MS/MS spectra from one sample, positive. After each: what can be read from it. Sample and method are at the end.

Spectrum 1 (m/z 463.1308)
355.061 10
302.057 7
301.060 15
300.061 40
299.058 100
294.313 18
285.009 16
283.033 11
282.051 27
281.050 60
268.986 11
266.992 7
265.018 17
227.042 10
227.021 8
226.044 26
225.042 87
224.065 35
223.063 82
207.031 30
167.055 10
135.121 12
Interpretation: Composition C23H22F3N2O3S+; not identified further. Confidence 0.92. Elutes at 431 s.
Peaks:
  167.055 C6H12FO2S+

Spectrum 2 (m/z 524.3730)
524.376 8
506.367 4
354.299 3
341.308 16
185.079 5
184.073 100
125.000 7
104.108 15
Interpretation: Lipid: LPC 18:0 (C26H54NO7P, [M+H]+). Elutes at 394 s.
Peaks:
  104.108 C5H14NO+
  125.000 C2H6O4P+
  184.073 C5H15NO4P+
  524.376 C26H55NO7P+ precursor

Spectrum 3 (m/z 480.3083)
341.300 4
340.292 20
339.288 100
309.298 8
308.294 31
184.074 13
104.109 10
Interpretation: Composition C23H47NO7P+; not identified further. Class: Glycerophospholipids. Confidence 1.00. Elutes at 387 s.
Peaks:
  184.074 C5H15NO4P+
  308.294 C20H38NO+ loss of C3H9O6P
  339.288 C21H39O3+ loss of C2H8NO4P

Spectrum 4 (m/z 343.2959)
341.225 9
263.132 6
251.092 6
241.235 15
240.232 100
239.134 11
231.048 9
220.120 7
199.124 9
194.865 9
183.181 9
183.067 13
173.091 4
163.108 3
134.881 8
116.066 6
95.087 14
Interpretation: Composition C19H39N2O3+; not identified further. Class: Carboxylic acids and derivatives. Confidence 0.95. Elutes at 291 s.
Peaks:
  95.087 C7H11+
  240.232 C15H30NO+ loss of C4H9NO2

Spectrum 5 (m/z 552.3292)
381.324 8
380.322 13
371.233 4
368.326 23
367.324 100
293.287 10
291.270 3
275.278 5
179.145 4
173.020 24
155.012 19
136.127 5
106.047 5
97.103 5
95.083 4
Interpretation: Composition C26H51NO9P+; not identified further. Confidence 1.00. Elutes at 394 s.
Peaks:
  173.020 C3H10O6P+
  179.145 C12H19O+
  367.324 C23H43O3+ loss of C3H8NO6P

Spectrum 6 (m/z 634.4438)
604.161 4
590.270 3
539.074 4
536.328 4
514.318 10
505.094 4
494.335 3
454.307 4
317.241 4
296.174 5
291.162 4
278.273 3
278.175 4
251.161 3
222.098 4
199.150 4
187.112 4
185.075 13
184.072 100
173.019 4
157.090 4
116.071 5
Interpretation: Level 3: PC 25:1 | C33H64NO8P | [M+H]+. Elutes at 419 s.
Peaks:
  116.071 C5H10NO2+
  184.072 C5H15NO4P+
  278.175 C16H24NO3+

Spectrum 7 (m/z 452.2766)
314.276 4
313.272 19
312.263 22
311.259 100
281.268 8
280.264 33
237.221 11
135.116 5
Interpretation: Level 3: LPE 16:1 | C21H42NO7P | [M+H]+. Elutes at 353 s.
Peaks:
  135.116 C10H15+
  237.221 C16H29O+
  280.264 C18H34NO+ loss of C3H9O6P
  311.259 C19H35O3+ loss of C2H8NO4P
  313.272 C19H37O3+ loss of C2H6NO4P

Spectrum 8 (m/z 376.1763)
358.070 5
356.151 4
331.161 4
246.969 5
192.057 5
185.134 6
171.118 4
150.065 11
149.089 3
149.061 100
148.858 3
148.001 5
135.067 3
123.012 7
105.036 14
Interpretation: Best structure, with high confidence: Triethylene glycol dibenzoate, O=C(OCCOCCOCCOC(=O)c1ccccc1)c1ccccc1 (C20H22O6, [M+NH4]+). Class: Benzene and substituted derivatives. Confidence 0.93. Elutes at 339 s.
Structure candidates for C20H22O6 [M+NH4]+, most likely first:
  Triethylene glycol dibenzoate, O=C(OCCOCCOCCOC(=O)c1ccccc1)c1ccccc1 0.93
  other 0.07
Peaks:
  149.061 C9H9O2+
  171.118 C13H15+
  185.134 C14H17+ loss of C6H9NO6

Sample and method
Sample origin: Oculina patagonica
Instrument: maXis
Setting: 20 °C
Material: coral tissue
Treatment: infected with both Vibrio species
Method: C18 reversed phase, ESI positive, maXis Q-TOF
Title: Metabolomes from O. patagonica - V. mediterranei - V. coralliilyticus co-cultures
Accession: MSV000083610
